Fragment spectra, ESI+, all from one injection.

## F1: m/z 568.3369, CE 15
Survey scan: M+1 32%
strong (>30%): 184.0730 [C5H15NO4P+]
medium (5-30%): 104.1071 [C5H14NO+] 124.9998 [C2H6O4P+] 185.0766 550.3272 [C30H49NO6P+ loss of H2O] 568.3398 [C30H51NO7P+ precursor]
weak (<5%): 105.0690 105.1103 117.0712 129.0697 131.0844 143.0848 145.0991 166.0629 185.0820 385.2724
LPC 22:6, C30H50NO7P, [M+H]+; lysophosphatidylcholine by its class-specific fragments. It comes off at 5.2 min.

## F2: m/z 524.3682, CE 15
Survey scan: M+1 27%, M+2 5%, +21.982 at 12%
strong (>30%): 184.0732 [C5H15NO4P+]
medium (5-30%): 104.1072 [C5H14NO+] 124.9998 [C2H6O4P+] 185.0761 341.3029 506.3559 524.3683 [C26H55NO7P+ precursor]
weak (<5%): 166.0625 186.0755 258.1098 339.2847 341.3109 342.3078 354.2955 447.2815 506.3669 507.3561
lysophosphatidylcholine; LPC 18:0; C26H54NO7P; [M+H]+. It comes off at 5.3 min.

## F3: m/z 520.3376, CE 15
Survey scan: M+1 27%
strong (>30%): 184.0733 [C5H15NO4P+]
medium (5-30%): 104.1069 [C5H14NO+] 125.0001 [C2H6O4P+] 520.3368 [C26H51NO7P+ precursor]
weak (<5%): 166.0627 185.0763 339.2899 502.3257 504.3397 506.3611
Fragments are those of a lysophosphatidylcholine. Mass fits LPC 18:2, C26H50NO7P, as [M+H]+. It comes off at 5.4 min.

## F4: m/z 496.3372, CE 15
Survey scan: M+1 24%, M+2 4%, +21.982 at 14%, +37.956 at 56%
strong (>30%): 184.0732 [C5H15NO4P+]
medium (5-30%): 104.1071 [C5H14NO+] 124.9996 [C2H6O4P+] 185.0749 313.2730 [C19H37O3+] 478.3257 496.3388 [C24H51NO7P+ precursor]
weak (<5%): 105.1093 126.0212 126.0249 166.0613 166.0658 185.0790 314.2778 335.2357 462.2646 479.3251 480.2714
[M+H]+ of LPC 16:0, C24H50NO7P (rule-based lipid annotation). It comes off at 5.5 min.

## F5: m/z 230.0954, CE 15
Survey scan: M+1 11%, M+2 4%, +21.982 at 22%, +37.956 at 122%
strong (>30%): 127.0325 [C5H7N2S+]
medium (5-30%): 100.0217 [C4H6NS+] 143.0272 [C5H7N2OS+ loss of C4H9NO]
weak (<5%): 101.0237 113.0145 114.0242 115.0343 125.0170 126.0219 128.0353 128.0398 129.0109 129.0287 136.0876 186.1070
The ion is C9H16N3O2S+. Confidence 0.92. It comes off at 9.3 min.

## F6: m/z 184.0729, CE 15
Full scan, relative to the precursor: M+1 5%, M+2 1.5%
strong (>30%): 124.9999 [C2H6O4P+ loss of C3H9N]
medium (5-30%): 104.1068 [C5H14NO+ loss of HPO3] 166.0629 [C5H13NO3P+ loss of H2O] 184.0731 [C5H15NO4P+ precursor]
weak (<5%): 100.9886 126.0037
The ion is C5H15NO4P+. Confidence 1.00. It comes off at 13.1 min.

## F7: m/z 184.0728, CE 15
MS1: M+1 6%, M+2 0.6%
strong (>30%): 124.9993 [C2H6O4P+ loss of C3H9N]
medium (5-30%): 104.1068 [C5H14NO+ loss of HPO3] 143.9948 166.0620 [C5H13NO3P+ loss of H2O] 184.0724 [C5H15NO4P+ precursor]
weak (<5%): 105.1102 111.0938 125.0606 126.0056 165.1045 167.1535
The ion is C5H15NO4P+. Confidence 1.00. It comes off at 13.6 min.

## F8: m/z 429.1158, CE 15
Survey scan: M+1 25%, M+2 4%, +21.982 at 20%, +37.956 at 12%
strong (>30%): 149.0237 [C8H5O3+] 193.0489 [C10H9O4+] 237.0747 [C12H13O5+] 385.0907 [C20H17O8+ loss of C2H4O] 429.1164 [C22H21O9+ precursor]
medium (5-30%): 121.0291 [C7H5O2+] 139.0362 150.0261 194.0577 238.0772 313.0711 [C17H13O6+] 341.0602 341.0699 386.0948
weak (<5%): 194.0516 297.0421 313.0613 342.0719
C22H21O9+; most likely C22H20O9 as [M+H]+. No structure assigned. Likely class: Carboxylic acids and derivatives. Confidence 0.93. It comes off at 14.9 min.
Chance of each structure for C22H20O9 [M+H]+: 30% O=C1OCCOCCOC(=O)c2ccc(cc2)C(=O)OCCOC(=O)c2ccc1cc2; 8% O=C1OCCOCCOC(=O)c2cccc(c2)C(=O)OCCOC(=O)c2cccc1c2; 62% not listed

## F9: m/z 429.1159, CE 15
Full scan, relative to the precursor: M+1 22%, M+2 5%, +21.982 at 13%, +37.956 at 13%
strong (>30%): 149.0234 [C8H5O3+] 193.0492 [C10H9O4+] 237.0756 [C12H13O5+] 341.0654 [C18H13O7+ loss of C4H8O2] 385.0904 [C20H17O8+ loss of C2H4O] 429.1153 [C22H21O9+ precursor]
medium (5-30%): 121.0287 [C7H5O2+] 194.0528 386.0955
weak (<5%): 136.0635 139.0389 150.0276 238.0798 269.0462 311.2960 313.0655 313.0744 342.0679
C22H21O9+; most likely C22H20O9 as [M+H]+. No structure assigned. Confidence 0.95. It comes off at 15.2 min.
Chance of each structure for C22H20O9 [M+H]+: 30% O=C1OCCOCCOC(=O)c2ccc(cc2)C(=O)OCCOC(=O)c2ccc1cc2; 8% O=C1OCCOCCOC(=O)c2cccc(c2)C(=O)OCCOC(=O)c2cccc1c2; 62% not listed

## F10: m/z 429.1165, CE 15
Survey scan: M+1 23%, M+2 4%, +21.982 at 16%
strong (>30%): 149.0235 [C8H5O3+] 193.0497 [C10H9O4+] 341.0637 385.0904 [C20H17O8+ loss of C2H4O] 429.1154 [C22H21O9+ precursor]
medium (5-30%): 121.0292 [C7H5O2+] 150.0268 194.0496 194.0556 237.0745 313.0692 386.0947
weak (<5%): 238.0785 281.1006 297.0388 [C16H9O6+] 342.0646 342.0721 387.0954
C22H21O9+; most likely C22H20O9 as [M+H]+. No structure assigned. Confidence 0.95. It comes off at 15.5 min.
Chance of each structure for C22H20O9 [M+H]+: 30% O=C1OCCOCCOC(=O)c2ccc(cc2)C(=O)OCCOC(=O)c2ccc1cc2; 8% O=C1OCCOCCOC(=O)c2cccc(c2)C(=O)OCCOC(=O)c2cccc1c2; 62% not listed

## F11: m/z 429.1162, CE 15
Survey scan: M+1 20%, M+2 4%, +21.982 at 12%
strong (>30%): 149.0234 [C8H5O3+] 193.0495 [C10H9O4+] 341.0635 385.0900 429.1151 [C22H21O9+ precursor]
medium (5-30%): 121.0281 [C7H5O2+] 150.0260 237.0747 [C12H13O5+] 297.0381 313.0692 386.0959
weak (<5%): 147.0647 194.0527 238.0799 281.1007 341.0163 342.0625 342.0706
C22H21O9+; most likely C22H20O9 as [M+H]+. No structure assigned. Likely class: Carboxylic acids and derivatives. Confidence 0.95. It comes off at 15.8 min.
Chance of each structure for C22H20O9 [M+H]+: 30% O=C1OCCOCCOC(=O)c2ccc(cc2)C(=O)OCCOC(=O)c2ccc1cc2; 8% O=C1OCCOCCOC(=O)c2cccc(c2)C(=O)OCCOC(=O)c2cccc1c2; 62% not listed

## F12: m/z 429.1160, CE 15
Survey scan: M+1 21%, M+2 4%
strong (>30%): 149.0234 [C8H5O3+] 193.0492 [C10H9O4+] 341.0654 [C18H13O7+ loss of C4H8O2] 385.0903 [C20H17O8+ loss of C2H4O] 429.1154 [C22H21O9+ precursor]
medium (5-30%): 121.0285 [C7H5O2+] 147.0665 150.0268 194.0523 237.0761 [C12H13O5+] 313.0717 [C17H13O6+] 341.0161 342.0678 386.0928
weak (<5%): 122.0314 238.0790 297.0367 298.0445
C22H21O9+; most likely C22H20O9 as [M+H]+. No structure assigned. Likely class: Carboxylic acids and derivatives. Confidence 0.95. It comes off at 16.0 min.
Chance of each structure for C22H20O9 [M+H]+: 30% O=C1OCCOCCOC(=O)c2ccc(cc2)C(=O)OCCOC(=O)c2ccc1cc2; 8% O=C1OCCOCCOC(=O)c2cccc(c2)C(=O)OCCOC(=O)c2cccc1c2; 62% not listed

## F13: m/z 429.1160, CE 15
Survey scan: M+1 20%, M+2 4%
strong (>30%): 149.0236 [C8H5O3+] 193.0493 [C10H9O4+] 341.0648 [C18H13O7+ loss of C4H8O2] 385.0906 [C20H17O8+ loss of C2H4O] 429.1168 [C22H21O9+ precursor]
medium (5-30%): 121.0286 [C7H5O2+] 150.0272 194.0534 237.0757 [C12H13O5+] 341.0178 386.0919
weak (<5%): 147.0656 238.0813 297.0392 [C16H9O6+] 313.0656 313.0715 342.0611 342.0708
C22H21O9+; most likely C22H20O9 as [M+H]+. No structure assigned. Likely class: Carboxylic acids and derivatives. Confidence 0.95. It comes off at 16.6 min.
Chance of each structure for C22H20O9 [M+H]+: 30% O=C1OCCOCCOC(=O)c2ccc(cc2)C(=O)OCCOC(=O)c2ccc1cc2; 8% O=C1OCCOCCOC(=O)c2cccc(c2)C(=O)OCCOC(=O)c2cccc1c2; 62% not listed

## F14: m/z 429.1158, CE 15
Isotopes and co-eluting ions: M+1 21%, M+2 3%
strong (>30%): 149.0232 [C8H5O3+] 193.0493 [C10H9O4+] 237.0756 [C12H13O5+] 341.0648 [C18H13O7+ loss of C4H8O2] 385.0901 429.1160 [C22H21O9+ precursor]
medium (5-30%): 121.0285 [C7H5O2+] 150.0269 194.0522 313.0689 342.0666 386.0939
weak (<5%): 139.0382 225.0522 238.0784 297.0410 311.2972 341.0160
C22H21O9+; most likely C22H20O9 as [M+H]+. No structure assigned. Likely class: Carboxylic acids and derivatives. Confidence 0.95. It comes off at 16.9 min.
Chance of each structure for C22H20O9 [M+H]+: 30% O=C1OCCOCCOC(=O)c2ccc(cc2)C(=O)OCCOC(=O)c2ccc1cc2; 8% O=C1OCCOCCOC(=O)c2cccc(c2)C(=O)OCCOC(=O)c2cccc1c2; 62% not listed

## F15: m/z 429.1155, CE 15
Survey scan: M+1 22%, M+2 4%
strong (>30%): 149.0234 [C8H5O3+] 193.0490 [C10H9O4+] 341.0641 [C18H13O7+ loss of C4H8O2] 385.0901 429.1160 [C22H21O9+ precursor]
medium (5-30%): 121.0289 [C7H5O2+] 150.0273 194.0525 237.0750 [C12H13O5+] 297.0382 [C16H9O6+] 341.0173 386.0918
weak (<5%): 147.0645 238.0780 269.0429 313.0684 342.0638 342.0701
C22H21O9+; most likely C22H20O9 as [M+H]+. No structure assigned. Confidence 0.95. It comes off at 17.1 min.
Chance of each structure for C22H20O9 [M+H]+: 30% O=C1OCCOCCOC(=O)c2ccc(cc2)C(=O)OCCOC(=O)c2ccc1cc2; 8% O=C1OCCOCCOC(=O)c2cccc(c2)C(=O)OCCOC(=O)c2cccc1c2; 62% not listed

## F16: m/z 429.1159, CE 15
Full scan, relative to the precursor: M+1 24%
strong (>30%): 149.0233 [C8H5O3+] 193.0491 [C10H9O4+] 237.0753 [C12H13O5+] 341.0643 [C18H13O7+ loss of C4H8O2] 385.0894 429.1159 [C22H21O9+ precursor]
medium (5-30%): 121.0284 [C7H5O2+] 194.0532 341.0147 386.0959
weak (<5%): 147.0648 150.0264 219.0637 297.0392 [C16H9O6+] 313.0693 324.9841 342.0698 386.0869
C22H21O9+; most likely C22H20O9 as [M+H]+. No structure assigned. Confidence 0.94. It comes off at 17.7 min.
Chance of each structure for C22H20O9 [M+H]+: 30% O=C1OCCOCCOC(=O)c2ccc(cc2)C(=O)OCCOC(=O)c2ccc1cc2; 8% O=C1OCCOCCOC(=O)c2cccc(c2)C(=O)OCCOC(=O)c2cccc1c2; 62% not listed

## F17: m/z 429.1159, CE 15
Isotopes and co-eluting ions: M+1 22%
strong (>30%): 149.0232 [C8H5O3+] 193.0495 [C10H9O4+] 237.0753 [C12H13O5+] 341.0645 [C18H13O7+ loss of C4H8O2] 385.0898 429.1164 [C22H21O9+ precursor]
medium (5-30%): 121.0285 [C7H5O2+] 147.0661 [C6H11O4+] 150.0264 194.0542 313.0690 342.0669 386.0952
weak (<5%): 151.0276 238.0814 297.0386 311.2910 324.9875
C22H21O9+; most likely C22H20O9 as [M+H]+. No structure assigned. Confidence 0.95. It comes off at 18.0 min.
Chance of each structure for C22H20O9 [M+H]+: 30% O=C1OCCOCCOC(=O)c2ccc(cc2)C(=O)OCCOC(=O)c2ccc1cc2; 8% O=C1OCCOCCOC(=O)c2cccc(c2)C(=O)OCCOC(=O)c2cccc1c2; 62% not listed

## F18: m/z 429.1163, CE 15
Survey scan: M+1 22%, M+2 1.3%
strong (>30%): 149.0233 [C8H5O3+] 193.0493 [C10H9O4+] 341.0641 [C18H13O7+ loss of C4H8O2] 385.0909 [C20H17O8+ loss of C2H4O] 429.1169 [C22H21O9+ precursor]
medium (5-30%): 121.0285 [C7H5O2+] 147.0658 [C6H11O4+] 150.0253 194.0530 237.0756 [C12H13O5+] 342.0692 386.0956
weak (<5%): 238.0799 281.1049 297.0386 [C16H9O6+] 313.0720 324.9875 341.0172
C22H21O9+; most likely C22H20O9 as [M+H]+. No structure assigned. Confidence 0.95. It comes off at 18.3 min.
Chance of each structure for C22H20O9 [M+H]+: 30% O=C1OCCOCCOC(=O)c2ccc(cc2)C(=O)OCCOC(=O)c2ccc1cc2; 8% O=C1OCCOCCOC(=O)c2cccc(c2)C(=O)OCCOC(=O)c2cccc1c2; 62% not listed

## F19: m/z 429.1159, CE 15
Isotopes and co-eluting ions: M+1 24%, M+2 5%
strong (>30%): 149.0233 [C8H5O3+] 193.0490 [C10H9O4+] 237.0748 [C12H13O5+] 341.0644 [C18H13O7+ loss of C4H8O2] 385.0899 429.1171 [C22H21O9+ precursor]
medium (5-30%): 121.0286 [C7H5O2+] 150.0263 194.0520 297.0389 [C16H9O6+] 311.2913 313.0695 [C17H13O6+] 342.0688 386.0928
weak (<5%): 147.0656 [C6H11O4+] 324.9820 341.0119 341.0228
C22H21O9+; most likely C22H20O9 as [M+H]+. No structure assigned. Confidence 0.95. It comes off at 18.5 min.
Chance of each structure for C22H20O9 [M+H]+: 30% O=C1OCCOCCOC(=O)c2ccc(cc2)C(=O)OCCOC(=O)c2ccc1cc2; 8% O=C1OCCOCCOC(=O)c2cccc(c2)C(=O)OCCOC(=O)c2cccc1c2; 62% not listed

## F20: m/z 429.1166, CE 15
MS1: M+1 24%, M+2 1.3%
strong (>30%): 149.0234 [C8H5O3+] 193.0499 [C10H9O4+] 237.0755 [C12H13O5+] 341.0641 385.0894 429.1169 [C22H21O9+ precursor]
medium (5-30%): 121.0290 [C7H5O2+] 150.0278 194.0530 238.0785 311.2945 342.0694 386.0911
weak (<5%): 147.0667 281.1024 313.0667 324.9848 341.0161
C22H21O9+; most likely C22H20O9 as [M+H]+. No structure assigned. Confidence 0.94. It comes off at 18.8 min.
Chance of each structure for C22H20O9 [M+H]+: 30% O=C1OCCOCCOC(=O)c2ccc(cc2)C(=O)OCCOC(=O)c2ccc1cc2; 8% O=C1OCCOCCOC(=O)c2cccc(c2)C(=O)OCCOC(=O)c2cccc1c2; 62% not listed

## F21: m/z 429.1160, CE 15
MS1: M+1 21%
strong (>30%): 149.0233 [C8H5O3+] 193.0488 [C10H9O4+] 237.0744 341.0638 385.0905 [C20H17O8+ loss of C2H4O] 429.1155 [C22H21O9+ precursor]
medium (5-30%): 121.0278 [C7H5O2+] 150.0262 194.0524 297.0391 [C16H9O6+] 311.2961 313.0688 386.0909
weak (<5%): 139.0396 [C7H7O3+] 324.9885 341.0148 342.0680 386.0996
C22H21O9+; most likely C22H20O9 as [M+H]+. No structure assigned. Likely class: Carboxylic acids and derivatives. Confidence 0.95. It comes off at 19.1 min.
Chance of each structure for C22H20O9 [M+H]+: 30% O=C1OCCOCCOC(=O)c2ccc(cc2)C(=O)OCCOC(=O)c2ccc1cc2; 8% O=C1OCCOCCOC(=O)c2cccc(c2)C(=O)OCCOC(=O)c2cccc1c2; 62% not listed

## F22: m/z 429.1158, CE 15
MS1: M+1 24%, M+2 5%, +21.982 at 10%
strong (>30%): 149.0236 [C8H5O3+] 193.0491 [C10H9O4+] 341.0639 429.1159 [C22H21O9+ precursor]
medium (5-30%): 121.0284 [C7H5O2+] 150.0274 194.0532 237.0709 237.0767 311.2936 313.0696 [C17H13O6+] 342.0683 385.0869 385.0963 386.0916
weak (<5%): 281.1021 297.0419 386.0995
C22H21O9+; most likely C22H20O9 as [M+H]+. No structure assigned. Confidence 0.93. It comes off at 19.9 min.
Chance of each structure for C22H20O9 [M+H]+: 30% O=C1OCCOCCOC(=O)c2ccc(cc2)C(=O)OCCOC(=O)c2ccc1cc2; 8% O=C1OCCOCCOC(=O)c2cccc(c2)C(=O)OCCOC(=O)c2cccc1c2; 62% not listed

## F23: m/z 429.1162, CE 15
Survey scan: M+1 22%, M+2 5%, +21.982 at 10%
strong (>30%): 149.0237 [C8H5O3+] 193.0501 [C10H9O4+] 237.0757 [C12H13O5+] 341.0653 [C18H13O7+ loss of C4H8O2] 385.0904 [C20H17O8+ loss of C2H4O] 429.1164 [C22H21O9+ precursor]
medium (5-30%): 121.0286 [C7H5O2+] 150.0266 194.0499 237.0710 238.0801 281.1002 311.2950 313.0761 325.3267 342.0682 386.0888 386.0963
C22H21O9+; most likely C22H20O9 as [M+H]+. No structure assigned. Confidence 0.93. It comes off at 20.2 min.
Chance of each structure for C22H20O9 [M+H]+: 30% O=C1OCCOCCOC(=O)c2ccc(cc2)C(=O)OCCOC(=O)c2ccc1cc2; 8% O=C1OCCOCCOC(=O)c2cccc(c2)C(=O)OCCOC(=O)c2cccc1c2; 62% not listed

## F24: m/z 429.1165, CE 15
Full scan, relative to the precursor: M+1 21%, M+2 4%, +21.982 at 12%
strong (>30%): 149.0234 [C8H5O3+] 193.0496 [C10H9O4+] 237.0749 [C12H13O5+] 341.0641 [C18H13O7+ loss of C4H8O2] 385.0919 [C20H17O8+ loss of C2H4O] 429.1157 [C22H21O9+ precursor]
medium (5-30%): 121.0282 [C7H5O2+] 150.0268 194.0529 311.2951 313.0669 342.0690 386.0986
weak (<5%): 147.0682 238.0764 269.0468 341.0163 386.0870
C22H21O9+; most likely C22H20O9 as [M+H]+. No structure assigned. Confidence 0.94. It comes off at 20.5 min.
Chance of each structure for C22H20O9 [M+H]+: 30% O=C1OCCOCCOC(=O)c2ccc(cc2)C(=O)OCCOC(=O)c2ccc1cc2; 8% O=C1OCCOCCOC(=O)c2cccc(c2)C(=O)OCCOC(=O)c2cccc1c2; 62% not listed

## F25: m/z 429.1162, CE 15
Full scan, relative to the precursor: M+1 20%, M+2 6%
strong (>30%): 149.0233 [C8H5O3+] 193.0499 [C10H9O4+] 385.0910 [C20H17O8+ loss of C2H4O] 429.1157 [C22H21O9+ precursor]
medium (5-30%): 121.0281 [C7H5O2+] 150.0264 194.0532 237.0750 [C12H13O5+] 311.2928 341.0612 341.0690 385.0829 386.0932
weak (<5%): 238.0764 297.0404 313.0721 325.0671 342.0687
C22H21O9+; most likely C22H20O9 as [M+H]+. No structure assigned. Likely class: Carboxylic acids and derivatives. Confidence 0.92. It comes off at 20.7 min.
Chance of each structure for C22H20O9 [M+H]+: 30% O=C1OCCOCCOC(=O)c2ccc(cc2)C(=O)OCCOC(=O)c2ccc1cc2; 8% O=C1OCCOCCOC(=O)c2cccc(c2)C(=O)OCCOC(=O)c2cccc1c2; 62% not listed

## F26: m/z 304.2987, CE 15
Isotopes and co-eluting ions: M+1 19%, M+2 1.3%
strong (>30%): 212.2375 [C14H30N+ loss of C7H8] 304.2963 [C21H38N+ precursor]
medium (5-30%): 149.0198 149.0255 178.9679 204.1365 213.2395 227.1185 257.1394 262.1769 266.9932
weak (<5%): 189.1038 192.9827 205.0176 213.2465 262.1823 266.0195 290.1805
The ion is C21H38N+. Likely class: Benzene and substituted derivatives. Confidence 0.92. It comes off at 20.9 min.

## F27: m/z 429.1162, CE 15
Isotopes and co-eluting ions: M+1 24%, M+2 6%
strong (>30%): 149.0234 [C8H5O3+] 193.0495 [C10H9O4+] 237.0754 [C12H13O5+] 341.0651 [C18H13O7+ loss of C4H8O2] 385.0902 [C20H17O8+ loss of C2H4O] 429.1145 [C22H21O9+ precursor]
medium (5-30%): 121.0279 [C7H5O2+] 150.0260 194.0528 313.0688 342.0750
weak (<5%): 225.0552 [C14H9O3+] 238.0772 269.0463 311.2947 312.2933 342.0638 386.0920
C22H21O9+; most likely C22H20O9 as [M+H]+. No structure assigned. Confidence 0.94. It comes off at 21.0 min.
Chance of each structure for C22H20O9 [M+H]+: 30% O=C1OCCOCCOC(=O)c2ccc(cc2)C(=O)OCCOC(=O)c2ccc1cc2; 8% O=C1OCCOCCOC(=O)c2cccc(c2)C(=O)OCCOC(=O)c2cccc1c2; 62% not listed

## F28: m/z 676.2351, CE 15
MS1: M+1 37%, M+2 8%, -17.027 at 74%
strong (>30%): 149.0231 [C8H5O3+] 193.0490 301.1428 341.0634 385.0908 659.2096 [C35H32N4NaO8+ loss of NH3] 660.2104
medium (5-30%): 109.1014 [C8H13+] 121.0285 [C7H5O2+] 150.0264 257.1175 [C16H17O3+] 302.1457 342.0651 386.0929 533.1023 641.1971 642.2015 661.2189
Formula C35H35N5O8 ([M+Na]+), rings plus double bonds: 21. No structure assigned. It comes off at 21.3 min.

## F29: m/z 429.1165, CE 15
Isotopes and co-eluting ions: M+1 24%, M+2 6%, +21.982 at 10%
strong (>30%): 149.0232 [C8H5O3+] 193.0496 [C10H9O4+] 237.0742 341.0639 385.0892 429.1143 [C22H21O9+ precursor]
medium (5-30%): 121.0291 [C7H5O2+] 150.0250 194.0535 238.0782 313.0681 386.0907 429.1228 [C22H21O9+ precursor]
weak (<5%): 147.0673 281.1017 297.0388 311.2931 341.0150
C22H21O9+; most likely C22H20O9 as [M+H]+. No structure assigned. Confidence 0.95. It comes off at 21.3 min.
Chance of each structure for C22H20O9 [M+H]+: 30% O=C1OCCOCCOC(=O)c2ccc(cc2)C(=O)OCCOC(=O)c2ccc1cc2; 8% O=C1OCCOCCOC(=O)c2cccc(c2)C(=O)OCCOC(=O)c2cccc1c2; 62% not listed

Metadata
Mass spectrometer: Waters SYNAPT G2-S
